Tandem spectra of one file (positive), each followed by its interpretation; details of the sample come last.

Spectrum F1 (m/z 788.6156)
top (above 60% of base peak)	184.0734 [C5H15NO4P+],788.6154 [C44H87NO8P+ (precursor)]
mid (5-25%)	86.0964 [C5H12N+]
low (below 5%)	124.9998
Lipid PC 36:1 (C44H86NO8P, [M+H]+); chains and positions are not fixed.

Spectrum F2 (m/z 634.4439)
top (above 60% of base peak)	493.4250 [C31H57O4+]
mid (5-25%)	494.4278,634.4442 [C33H65NO8P+ (precursor)]
low (below 5%)	95.0855 [C7H11+]
The ion is C33H65NO8P+. Likely class: Glycerophospholipids.

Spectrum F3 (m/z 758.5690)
top (above 60% of base peak)	184.0734 [C5H15NO4P+],758.5690 [C42H81NO8P+ (precursor)]
mid (5-25%)	86.0964 [C5H12N+]
low (below 5%)	124.9999
Lipid PC 34:2 (C42H80NO8P, [M+H]+); chains and positions are not fixed.

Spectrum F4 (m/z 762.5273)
top (above 60% of base peak)	184.0733
high (25-60%)	86.0964,124.9998,577.5188 [C37H69O4+]
mid (5-25%)	81.0698 [C6H9+],87.0996,95.0855 [C7H11+],185.0767,186.0777
low (below 5%)	98.9842 [H4O4P+]
PS 34:1, C40H76NO10P, [M+H]+; phosphatidylserine by its class-specific fragments. Sum composition; the individual chains are not resolved.

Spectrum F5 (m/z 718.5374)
top (above 60% of base peak)	577.5162
high (25-60%)	718.5356 [C39H77NO8P+ (precursor)]
mid (5-25%)	576.5064,578.5209
low (below 5%)	81.0699,83.0855,95.0855 [C7H11+],109.1011,184.0734,575.5029
Lipid: PE 34:1 (C39H76NO8P, [M+H]+). Sum composition; the individual chains are not resolved.
